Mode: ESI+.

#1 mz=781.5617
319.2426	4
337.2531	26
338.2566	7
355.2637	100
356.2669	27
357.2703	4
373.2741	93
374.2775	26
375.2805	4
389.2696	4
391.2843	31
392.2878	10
The ion is C48H77O8+. Class: Steroids and steroid derivatives. Eluted at 353 s.
Fragment ions: 391.2843 = C24H39O4+; 373.2741 = C24H37O3+; 355.2637 = C24H35O2+; 337.2531 = C24H33O+

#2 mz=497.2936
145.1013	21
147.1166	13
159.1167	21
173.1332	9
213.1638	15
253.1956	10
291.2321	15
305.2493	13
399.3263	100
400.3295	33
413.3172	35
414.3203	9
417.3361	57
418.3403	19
CARP toxin, C27H48O8S, [M+H-2H2O]+, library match (level 2). SMILES CC(CCCC(CO)COS(=O)(=O)O)C1CCC2C3C(O)CC4CC(O)CCC4(C)C3CC(O)C12C. Compound class: Lipids and lipid-like molecules > Steroids and steroid derivatives. Eluted at 326 s.
Fragment ions: 417.3361 = C27H45O3+ loss of SO3; 399.3263 = C27H43O2+ loss of H2O4S; 291.2321 = C19H31O2+; 253.1956 = C19H25+; 213.1638 = C16H21+; 173.1332 = C13H17+; 159.1167 = C12H15+; 147.1166 = C11H15+; 145.1013 = C11H13+

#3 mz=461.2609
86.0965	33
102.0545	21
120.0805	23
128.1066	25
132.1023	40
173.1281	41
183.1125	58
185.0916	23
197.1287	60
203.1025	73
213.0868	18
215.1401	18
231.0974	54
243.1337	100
Likely formula C20H36N4O8 ([M+H]+, ion C20H37N4O8+). Eluted at 213 s.
Structure candidates for C20H36N4O8 [M+H]+, most likely first: 9% CC(C)CC(NC(=O)C(CCC(=O)O)NC(=O)C(NC(=O)C(N)C(C)C)C(C)O)C(=O)O (in silico); 6% CCC(C)C(NC(=O)C(CCC(=O)O)NC(=O)C(NC(=O)C(N)C(C)C)C(C)O)C(=O)O (in silico); 85% none of these
Fragment ions: 243.1337 = C11H19N2O4+; 231.0974 = C9H15N2O5+; 215.1401 = C10H19N2O3+; 213.0868 = C9H13N2O4+; 203.1025 = C8H15N2O4+; 197.1287 = C10H17N2O2+; 185.0916 = C8H13N2O3+; 183.1125 = C9H15N2O2+; 173.1281 = C8H17N2O2+; 132.1023 = C6H14NO2+; 128.1066 = C7H14NO+; 120.0805 = C8H10N+; 102.0545 = C4H8NO2+; 86.0965 = C5H12N+

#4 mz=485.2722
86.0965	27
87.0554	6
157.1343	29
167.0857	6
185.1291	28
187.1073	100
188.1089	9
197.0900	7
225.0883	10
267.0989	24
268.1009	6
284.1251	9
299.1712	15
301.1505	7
Likely formula C21H36N6O7 ([M+H]+, ion C21H37N6O7+). Class: Polypeptides. Eluted at 180 s.
Structure candidates for C21H36N6O7 [M+H]+, most likely first: 7% CCC(C)C(N)C(=O)NC(C)C(=O)NC(CC(N)=O)C(=O)N1CCCC1C(=O)NC(C)C(=O)O (in silico); 6% CC(C)CC(N)C(=O)NC(C)C(=O)NC(CC(N)=O)C(=O)N1CCCC1C(=O)NC(C)C(=O)O (in silico); 3% CCC(C)C(NC(=O)C(C)N)C(=O)NC(CC(N)=O)C(=O)N1CCCC1C(=O)NC(C)C(=O)O (in silico); 84% none of these
Fragment ions: 301.1505 = C12H21N4O5+; 299.1712 = C13H23N4O4+; 284.1251 = C12H18N3O5+; 267.0989 = C12H15N2O5+; 225.0883 = C11H9N6+; 187.1073 = C8H15N2O3+; 185.1291 = C9H17N2O2+; 167.0857 = C13H11+; 157.1343 = C8H17N2O+; 87.0554 = C3H7N2O+; 86.0965 = C5H12N+

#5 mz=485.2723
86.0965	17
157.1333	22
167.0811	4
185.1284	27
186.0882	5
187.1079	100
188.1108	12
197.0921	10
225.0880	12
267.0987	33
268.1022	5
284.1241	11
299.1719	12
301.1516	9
Likely formula C21H36N6O7 ([M+H]+, ion C21H37N6O7+). Class: Polypeptides. Eluted at 185 s.
Structure candidates for C21H36N6O7 [M+H]+, most likely first: 7% CCC(C)C(N)C(=O)NC(C)C(=O)NC(CC(N)=O)C(=O)N1CCCC1C(=O)NC(C)C(=O)O (in silico); 6% CC(C)CC(N)C(=O)NC(C)C(=O)NC(CC(N)=O)C(=O)N1CCCC1C(=O)NC(C)C(=O)O (in silico); 3% CCC(C)C(NC(=O)C(C)N)C(=O)NC(CC(N)=O)C(=O)N1CCCC1C(=O)NC(C)C(=O)O (in silico); 84% none of these
Fragment ions: 301.1516 = C12H21N4O5+; 299.1719 = C13H23N4O4+; 284.1241 = C12H18N3O5+; 267.0987 = C12H15N2O5+; 197.0921 = C9H13N2O3+; 187.1079 = C8H15N2O3+; 186.0882 = C7H12N3O3+; 185.1284 = C9H17N2O2+; 167.0811 = C8H11N2O2+; 157.1333 = C8H17N2O+; 86.0965 = C5H12N+

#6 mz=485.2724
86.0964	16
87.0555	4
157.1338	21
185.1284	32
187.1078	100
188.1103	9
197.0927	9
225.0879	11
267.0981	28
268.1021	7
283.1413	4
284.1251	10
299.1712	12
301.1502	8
Likely formula C21H36N6O7 ([M+H]+, ion C21H37N6O7+). Class: Polypeptides. Eluted at 182 s.
Structure candidates for C21H36N6O7 [M+H]+, most likely first: 7% CCC(C)C(N)C(=O)NC(C)C(=O)NC(CC(N)=O)C(=O)N1CCCC1C(=O)NC(C)C(=O)O (in silico); 6% CC(C)CC(N)C(=O)NC(C)C(=O)NC(CC(N)=O)C(=O)N1CCCC1C(=O)NC(C)C(=O)O (in silico); 3% CCC(C)C(NC(=O)C(C)N)C(=O)NC(CC(N)=O)C(=O)N1CCCC1C(=O)NC(C)C(=O)O (in silico); 84% none of these
Fragment ions: 301.1502 = C12H21N4O5+; 299.1712 = C13H23N4O4+; 284.1251 = C12H18N3O5+; 267.0981 = C12H15N2O5+; 197.0927 = C9H13N2O3+; 187.1078 = C8H15N2O3+; 185.1284 = C9H17N2O2+; 157.1338 = C8H17N2O+; 86.0964 = C5H12N+

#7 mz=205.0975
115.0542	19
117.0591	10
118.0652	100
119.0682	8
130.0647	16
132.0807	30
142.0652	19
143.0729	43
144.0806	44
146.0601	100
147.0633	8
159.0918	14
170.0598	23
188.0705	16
C11H12N2O2, seen as [M+H]+. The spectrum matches Tryptophan, NC(Cc1c[nH]c2ccccc12)C(=O)O (MSI level 2). Compound class: Organoheterocyclic compounds / Indoles and derivatives. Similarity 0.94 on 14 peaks. Eluted at 152 s.
Fragment ions: 188.0705 = C11H10NO2+ loss of NH3; 170.0598 = C11H8NO+ loss of H2O + NH3; 159.0918 = C10H11N2+ tryptophan immonium; 146.0601 = C9H8NO+ loss of C2H5NO; 144.0806 = C10H10N+ loss of CH3NO2; 143.0729 = C10H9N+•; 142.0652 = C10H8N+ loss of CH5NO2; 132.0807 = C9H10N+ from *Cc1c[nH]c2ccccc12; 130.0647 = C9H8N+ indolylmethyl (quinolinium); 118.0652 = C8H8N+ from *c1c[nH]c2ccccc12; 115.0542 = C9H7+ loss of C2H6N2O2

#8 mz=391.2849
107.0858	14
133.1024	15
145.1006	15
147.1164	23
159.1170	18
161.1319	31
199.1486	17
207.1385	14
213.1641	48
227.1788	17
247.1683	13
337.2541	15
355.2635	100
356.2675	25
cholic acid, C24H40O5, [M+H-H2O]+, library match (level 2). SMILES CC(CCC(=O)O)C1CCC2C3C(O)CC4CC(O)CCC4(C)C3CC(O)C12C Alternative with the same formula: CC(CCC(=O)O)C1CCC2(O)C3C(O)CC4CC(O)CCC4(C)C3CCC12C. Compound class: Lipids and lipid-like molecules > Steroids and steroid derivatives. Eluted at 334 s.
Fragment ions: 355.2635 = C24H35O2+ loss of 2 H2O; 337.2541 = C24H33O+ loss of 3 H2O; 227.1788 = C17H23+; 213.1641 = C16H21+; 207.1385 = C13H19O2+; 199.1486 = C15H19+; 161.1319 = C12H17+; 159.1170 = C12H15+; 147.1164 = C11H15+; 145.1006 = C11H13+; 107.0858 = C8H11+

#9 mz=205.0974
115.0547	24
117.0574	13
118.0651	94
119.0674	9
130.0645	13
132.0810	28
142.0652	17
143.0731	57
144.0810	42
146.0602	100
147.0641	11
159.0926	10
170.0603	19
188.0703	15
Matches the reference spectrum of Tryptophan. Formula C11H12N2O2, ion [M+H]+, structure NC(Cc1c[nH]c2ccccc12)C(=O)O. Compound class: Organoheterocyclic compounds / Indoles and derivatives. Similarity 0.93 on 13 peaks. Eluted at 151 s.
Fragment ions: 188.0703 = C11H10NO2+ loss of NH3; 170.0603 = C11H8NO+ loss of H2O + NH3; 159.0926 = C10H11N2+ tryptophan immonium; 146.0602 = C9H8NO+ loss of C2H5NO; 144.0810 = C10H10N+ loss of CH3NO2; 143.0731 = C10H9N+•; 142.0652 = C10H8N+ loss of CH5NO2; 132.0810 = C9H10N+ from *Cc1c[nH]c2ccccc12; 130.0645 = C9H8N+ indolylmethyl (quinolinium); 118.0651 = C8H8N+ from *c1c[nH]c2ccccc12; 117.0574 = C8H7N+•; 115.0547 = C9H7+ loss of C2H6N2O2

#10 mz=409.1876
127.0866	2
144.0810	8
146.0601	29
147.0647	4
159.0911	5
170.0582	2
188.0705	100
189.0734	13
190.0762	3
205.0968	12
The ion is C22H25N4O4+. Class: Indoles and derivatives. Eluted at 161 s.
Structure candidates for C11H12N2O2 [2M+H]+, most likely first: 30% Tryptophan, NC(Cc1c[nH]c2ccccc12)C(=O)O; 70% none of these
Fragment ions: 205.0968 = C11H13N2O2+; 188.0705 = C11H10NO2+; 159.0911 = C10H11N2+; 146.0601 = C9H8NO+; 144.0810 = C10H10N+

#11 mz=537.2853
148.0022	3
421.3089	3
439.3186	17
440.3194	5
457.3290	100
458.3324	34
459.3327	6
Likely formula C27H46O7S ([M+Na]+, ion C27H46NaO7S+). Class: Steroids and steroid derivatives. Eluted at 344 s.
Fragment ions: 457.3290 = C27H46NaO4+ loss of SO3; 439.3186 = C27H44NaO3+ loss of H2O4S

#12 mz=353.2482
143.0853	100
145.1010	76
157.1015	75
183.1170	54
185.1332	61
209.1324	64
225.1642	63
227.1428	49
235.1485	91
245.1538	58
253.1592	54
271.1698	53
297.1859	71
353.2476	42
The ion is C24H33O2+. Class: Steroids and steroid derivatives. Possibly formed in the source. Eluted at 317 s.
Fragment ions: 353.2476 = C24H33O2+ (precursor); 297.1859 = C20H25O2+ loss of C4H8; 271.1698 = C18H23O2+ loss of C6H10; 253.1592 = C18H21O+; 245.1538 = C16H21O2+; 235.1485 = C18H19+; 227.1428 = C16H19O+; 225.1642 = C17H21+; 209.1324 = C16H17+; 185.1332 = C14H17+; 183.1170 = C14H15+; 157.1015 = C12H13+; 145.1010 = C11H13+; 143.0853 = C11H11+

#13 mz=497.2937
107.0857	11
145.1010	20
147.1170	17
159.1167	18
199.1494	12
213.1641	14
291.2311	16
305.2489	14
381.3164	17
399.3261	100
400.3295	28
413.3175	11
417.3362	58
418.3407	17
[M+H-2H2O]+, C27H48O8S, CC(CCCC(CO)COS(=O)(=O)O)C1CCC2C3C(O)CC4CC(O)CCC4(C)C3CC(O)C12C, CARP toxin [level 2]. Belongs to Lipids and lipid-like molecules > Steroids and steroid derivatives. Eluted at 328 s.
Fragment ions: 417.3362 = C27H45O3+ loss of SO3; 399.3261 = C27H43O2+ loss of H2O4S; 305.2489 = C20H33O2+; 291.2311 = C19H31O2+; 213.1641 = C16H21+; 159.1167 = C12H15+; 147.1170 = C11H15+; 145.1010 = C11H13+; 107.0857 = C8H11+

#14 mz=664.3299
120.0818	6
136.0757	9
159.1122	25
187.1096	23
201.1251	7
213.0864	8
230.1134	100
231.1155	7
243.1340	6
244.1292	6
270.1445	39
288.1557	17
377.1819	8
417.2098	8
Likely formula C30H45N7O10 ([M+H]+, ion C30H46N7O10+). Class: Peptidomimetics. Eluted at 225 s.
Structure candidates for C30H45N7O10 [M+H]+, most likely first: 13% CC(C)C(NC(=O)C(N)CO)C(=O)NC(C(=O)NC(Cc1ccccc1)C(=O)N1CCCC1C(=O)NC(CC(N)=O)C(=O)O)C(C)O (in silico); 87% none of these
Fragment ions: 417.2098 = C16H29N6O7+; 288.1557 = C12H22N3O5+; 270.1445 = C12H20N3O4+; 244.1292 = C10H18N3O4+; 243.1340 = C11H19N2O4+; 230.1134 = C9H16N3O4+; 213.0864 = C9H13N2O4+; 187.1096 = C11H13N3+•; 159.1122 = C7H15N2O2+; 136.0757 = C8H10NO+; 120.0818 = C8H10N+

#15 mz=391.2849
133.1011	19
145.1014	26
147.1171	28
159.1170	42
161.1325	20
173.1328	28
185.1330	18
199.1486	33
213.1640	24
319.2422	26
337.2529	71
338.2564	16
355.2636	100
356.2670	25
The ion is C24H39O4+. Class: Steroids and steroid derivatives. Possibly formed in the source. Eluted at 354 s.
Fragment ions: 355.2636 = C24H35O2+ loss of 2 H2O; 337.2529 = C24H33O+ loss of 3 H2O; 319.2422 = C24H31+ loss of H8O4; 213.1640 = C16H21+; 199.1486 = C15H19+; 185.1330 = C14H17+; 173.1328 = C13H17+; 161.1325 = C12H17+; 159.1170 = C12H15+; 147.1171 = C11H15+; 145.1014 = C11H13+; 133.1011 = C10H13+

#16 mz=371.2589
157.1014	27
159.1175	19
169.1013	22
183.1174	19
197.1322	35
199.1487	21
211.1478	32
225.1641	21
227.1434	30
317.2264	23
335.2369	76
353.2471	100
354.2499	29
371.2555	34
The ion is C24H35O3+. Class: Steroids and steroid derivatives. Eluted at 315 s.
Fragment ions: 371.2555 = C24H35O3+ (precursor); 353.2471 = C24H33O2+ loss of H2O; 335.2369 = C24H31O+ loss of 2 H2O; 317.2264 = C24H29+ loss of 3 H2O; 227.1434 = C16H19O+; 225.1641 = C17H21+; 211.1478 = C16H19+; 199.1487 = C15H19+; 197.1322 = C15H17+; 183.1174 = C14H15+; 169.1013 = C13H13+; 159.1175 = C12H15+; 157.1014 = C12H13+

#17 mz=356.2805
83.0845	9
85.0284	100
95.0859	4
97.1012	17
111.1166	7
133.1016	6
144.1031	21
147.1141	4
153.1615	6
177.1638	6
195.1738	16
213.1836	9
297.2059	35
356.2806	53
[M+H]+ of CAR 13:1, C20H37NO4 (rule-based lipid annotation). Eluted at 326 s.
Fragment ions: 356.2806 = C20H38NO4+ (precursor); 297.2059 = C17H29O4+ loss of C3H9N; 195.1738 = C13H23O+; 177.1638 = C13H21+; 133.1016 = C10H13+; 111.1166 = C8H15+; 97.1012 = C7H13+; 95.0859 = C7H11+; 85.0284 = C4H5O2+

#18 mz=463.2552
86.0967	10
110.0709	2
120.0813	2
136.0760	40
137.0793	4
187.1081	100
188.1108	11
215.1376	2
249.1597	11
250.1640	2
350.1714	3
The ion is C23H35N4O6+. Class: Polypeptides. Eluted at 209 s.
Fragment ions: 249.1597 = C14H21N2O2+; 187.1081 = C8H15N2O3+; 136.0760 = C8H10NO+; 86.0967 = C5H12N+

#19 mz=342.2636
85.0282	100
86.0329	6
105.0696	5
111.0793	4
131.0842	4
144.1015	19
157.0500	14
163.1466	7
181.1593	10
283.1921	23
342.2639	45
Fragments are those of a acylcarnitine. Mass fits CAR 12:1, C19H35NO4, as [M+H]+. Double-bond position and branching are not determined. Eluted at 312 s.
Fragment ions: 342.2639 = C19H36NO4+ (precursor); 181.1593 = C12H21O+; 157.0500 = C7H9O4+; 144.1015 = C7H14NO2+; 105.0696 = C8H9+; 85.0282 = C4H5O2+

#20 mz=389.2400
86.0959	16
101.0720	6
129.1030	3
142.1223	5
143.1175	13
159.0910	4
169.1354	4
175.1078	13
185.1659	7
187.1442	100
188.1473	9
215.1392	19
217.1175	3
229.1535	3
Likely formula C17H32N4O6 ([M+H]+, ion C17H33N4O6+). Eluted at 202 s.
Fragment ions: 215.1392 = C10H19N2O3+; 187.1442 = C9H19N2O2+; 185.1659 = C10H21N2O+; 175.1078 = C7H15N2O3+; 143.1175 = C7H15N2O+; 142.1223 = C8H16NO+; 101.0720 = C4H9N2O+; 86.0959 = C5H12N+

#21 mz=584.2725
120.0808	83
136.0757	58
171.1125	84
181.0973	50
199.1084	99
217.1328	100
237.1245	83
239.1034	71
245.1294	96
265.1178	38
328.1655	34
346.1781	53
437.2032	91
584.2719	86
Likely formula C29H37N5O8 ([M+H]+, ion C29H38N5O8+). Class: Polypeptides. Eluted at 226 s.
Structure candidates for C29H37N5O8 [M+H]+, most likely first: 23% CC(O)C(NC(=O)C1CCCN1C(=O)C(N)Cc1ccccc1)C(=O)NC(Cc1ccc(O)cc1)C(=O)NCC(=O)O (in silico); 77% none of these
Fragment ions: 584.2719 = C29H38N5O8+ (precursor); 437.2032 = C20H29N4O7+; 328.1655 = C18H22N3O3+; 265.1178 = C13H17N2O4+; 245.1294 = C14H17N2O2+; 239.1034 = C11H15N2O4+; 237.1245 = C12H17N2O3+; 199.1084 = C9H15N2O3+; 181.0973 = C9H13N2O2+; 171.1125 = C8H15N2O2+; 136.0757 = C8H10NO+; 120.0808 = C8H10N+

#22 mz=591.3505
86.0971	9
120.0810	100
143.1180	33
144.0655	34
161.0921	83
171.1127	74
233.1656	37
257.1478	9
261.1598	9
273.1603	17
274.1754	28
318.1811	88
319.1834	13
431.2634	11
Likely formula C29H46N6O7 ([M+H]+, ion C29H47N6O7+). Class: Polypeptides. Eluted at 246 s.
Fragment ions: 318.1811 = C17H24N3O3+; 273.1603 = C16H21N2O2+; 261.1598 = C15H21N2O2+; 233.1656 = C14H21N2O+; 171.1127 = C8H15N2O2+; 161.0921 = C6H13N2O3+; 144.0655 = C6H10NO3+; 143.1180 = C7H15N2O+; 120.0810 = C8H10N+; 86.0971 = C5H12N+

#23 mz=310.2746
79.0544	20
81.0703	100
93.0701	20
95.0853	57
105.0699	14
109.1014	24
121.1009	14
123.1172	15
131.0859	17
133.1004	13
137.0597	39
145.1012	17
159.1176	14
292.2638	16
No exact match. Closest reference: FA 20:2 ([M+H]+ 309.2788), shifted by +0.9952 (+N -CH). Formula C19H35NO2, [M+H]+. The link is tentative. Eluted at 336 s.
Fragment ions: 292.2638 = C19H34NO+ loss of H2O; 133.1004 = C10H13+; 123.1172 = C9H15+; 121.1009 = C9H13+; 109.1014 = C8H13+; 105.0699 = C8H9+; 95.0853 = C7H11+; 93.0701 = C7H9+; 81.0703 = C6H9+; 79.0544 = C6H7+

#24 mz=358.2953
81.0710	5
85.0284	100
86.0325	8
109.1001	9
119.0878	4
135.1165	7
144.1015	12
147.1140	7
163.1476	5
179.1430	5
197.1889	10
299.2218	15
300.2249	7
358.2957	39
Fragments are those of a acylcarnitine. Mass fits CAR 13:0, C20H39NO4, as [M+H]+. Eluted at 337 s.
Fragment ions: 358.2957 = C20H40NO4+ (precursor); 299.2218 = C17H31O4+ loss of C3H9N; 179.1430 = C12H19O+; 163.1476 = C12H19+; 144.1015 = C7H14NO2+; 135.1165 = C10H15+; 85.0284 = C4H5O2+

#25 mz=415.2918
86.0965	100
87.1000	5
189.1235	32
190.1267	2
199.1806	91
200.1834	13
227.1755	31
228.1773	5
Likely formula C20H38N4O5 ([M+H]+, ion C20H39N4O5+). Class: Polypeptides. Eluted at 244 s.
Fragment ions: 227.1755 = C12H23N2O2+; 199.1806 = C11H23N2O+; 189.1235 = C8H17N2O3+; 86.0965 = C5H12N+

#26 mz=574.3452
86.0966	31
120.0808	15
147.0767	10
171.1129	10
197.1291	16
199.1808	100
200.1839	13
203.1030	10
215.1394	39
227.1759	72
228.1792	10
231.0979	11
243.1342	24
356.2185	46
Likely formula C26H47N5O9 ([M+H]+, ion C26H48N5O9+). Eluted at 233 s.
Fragment ions: 356.2185 = C17H30N3O5+; 243.1342 = C11H19N2O4+; 231.0979 = C9H15N2O5+; 227.1759 = C12H23N2O2+; 215.1394 = C10H19N2O3+; 203.1030 = C8H15N2O4+; 199.1808 = C11H23N2O+; 197.1291 = C10H17N2O2+; 171.1129 = C8H15N2O2+; 147.0767 = C5H11N2O3+; 120.0808 = C8H10N+; 86.0966 = C5H12N+

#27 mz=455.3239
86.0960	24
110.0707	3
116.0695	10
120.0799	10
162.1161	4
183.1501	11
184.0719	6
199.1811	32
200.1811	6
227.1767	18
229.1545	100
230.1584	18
The ion is C23H43N4O5+. Class: Polypeptides. Eluted at 253 s.
Fragment ions: 229.1545 = C11H21N2O3+; 199.1811 = C11H23N2O+; 184.0719 = C7H10N3O3+; 183.1501 = C10H19N2O+; 86.0960 = C5H12N+

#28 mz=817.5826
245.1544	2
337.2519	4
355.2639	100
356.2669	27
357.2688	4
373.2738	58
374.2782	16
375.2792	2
The ion is C48H81O10+. Class: Steroids and steroid derivatives. Eluted at 333 s.
Structure candidates for C24H40O5 [2M+H]+, most likely first: 30% cholic acid, CC(CCC(=O)O)C1CCC2C3C(O)CC4CC(O)CCC4(C)C3CC(O)C12C; 70% none of these
Fragment ions: 373.2738 = C24H37O3+; 355.2639 = C24H35O2+; 337.2519 = C24H33O+

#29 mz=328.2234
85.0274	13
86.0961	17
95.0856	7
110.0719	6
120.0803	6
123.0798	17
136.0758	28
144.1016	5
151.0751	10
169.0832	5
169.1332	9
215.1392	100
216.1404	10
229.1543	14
Likely formula C16H29N3O4 ([M+H]+, ion C16H30N3O4+). Eluted at 219 s.
Fragment ions: 229.1543 = C11H21N2O3+ loss of C5H9NO; 215.1392 = C10H19N2O3+; 169.1332 = C9H17N2O+; 151.0751 = C9H11O2+; 144.1016 = C7H14NO2+; 136.0758 = C8H10NO+; 123.0798 = C8H11O+; 120.0803 = C8H10N+; 110.0719 = C5H8N3+; 95.0856 = C7H11+; 86.0961 = C5H12N+

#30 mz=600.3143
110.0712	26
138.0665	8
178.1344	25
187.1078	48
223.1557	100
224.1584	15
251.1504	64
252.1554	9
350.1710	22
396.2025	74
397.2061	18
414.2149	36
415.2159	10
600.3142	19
Likely formula C29H41N7O7 ([M+H]+, ion C29H42N7O7+). Class: Polypeptides. Eluted at 202 s.
Structure candidates for C29H41N7O7 [M+H]+, most likely first: 10% CCC(C)C(NC(=O)C(N)Cc1cnc[nH]1)C(=O)NC(Cc1ccc(O)cc1)C(=O)N1CCCC1C(=O)NC(C)C(=O)O (in silico); 4% CC(C)CC(NC(=O)C(N)Cc1cnc[nH]1)C(=O)NC(Cc1ccc(O)cc1)C(=O)N1CCCC1C(=O)NC(C)C(=O)O (in silico); 86% none of these
Fragment ions: 600.3142 = C29H42N7O7+ (precursor); 414.2149 = C21H28N5O4+; 350.1710 = C17H24N3O5+; 251.1504 = C12H19N4O2+; 223.1557 = C11H19N4O+; 187.1078 = C8H15N2O3+; 178.1344 = C10H16N3+; 138.0665 = C6H8N3O+; 110.0712 = C5H8N3+

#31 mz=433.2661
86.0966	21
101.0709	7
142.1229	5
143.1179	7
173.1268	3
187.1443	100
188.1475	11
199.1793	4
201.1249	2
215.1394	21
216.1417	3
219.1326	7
Likely formula C19H36N4O7 ([M+H]+, ion C19H37N4O7+). Class: Polypeptides. Eluted at 218 s.
Fragment ions: 215.1394 = C10H19N2O3+; 187.1443 = C9H19N2O2+; 143.1179 = C7H15N2O+; 142.1229 = C8H16NO+; 101.0709 = C4H9N2O+; 86.0966 = C5H12N+

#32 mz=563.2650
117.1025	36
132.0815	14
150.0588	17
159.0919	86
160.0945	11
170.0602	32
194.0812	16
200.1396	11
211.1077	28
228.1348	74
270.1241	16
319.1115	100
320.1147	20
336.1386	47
Likely formula C26H38N6O6S ([M+H]+, ion C26H39N6O6S+). Class: Polypeptides. Eluted at 243 s.
Structure candidates for C26H38N6O6S [M+H]+, most likely first: 23% CSCCC(NC(=O)C(Cc1c[nH]c2ccccc12)NC(=O)C(CCC(N)=O)NC(=O)C(N)C(C)C)C(=O)O (in silico); 77% none of these
Fragment ions: 319.1115 = C16H19N2O3S+; 228.1348 = C10H18N3O3+; 211.1077 = C10H15N2O3+; 200.1396 = C9H18N3O2+; 194.0812 = C10H12NO3+; 159.0919 = C10H11N2+; 150.0588 = C5H12NO2S+; 132.0815 = C9H10N+; 117.1025 = C5H13N2O+

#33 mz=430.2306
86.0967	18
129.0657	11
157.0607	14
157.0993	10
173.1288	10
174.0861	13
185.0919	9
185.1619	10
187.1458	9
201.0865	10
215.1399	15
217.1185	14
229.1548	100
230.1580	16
Likely formula C18H31N5O7 ([M+H]+, ion C18H32N5O7+). Eluted at 200 s.
Fragment ions: 229.1548 = C11H21N2O3+; 217.1185 = C9H17N2O4+; 215.1399 = C10H19N2O3+; 201.0865 = C8H13N2O4+; 185.0919 = C8H13N2O3+; 173.1288 = C8H17N2O2+; 157.0607 = C6H9N2O3+; 129.0657 = C5H9N2O2+; 86.0967 = C5H12N+

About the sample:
Organism: Kyphosus
Acquired on: maXis
Material: gut digesta
Method: polar C18, ESI positive, DDA, maXis HD
Extract: 50% MeOH/H2O
Gut section: midgut 2
Title: Fishgut Samples from Kona June 2019
Accession: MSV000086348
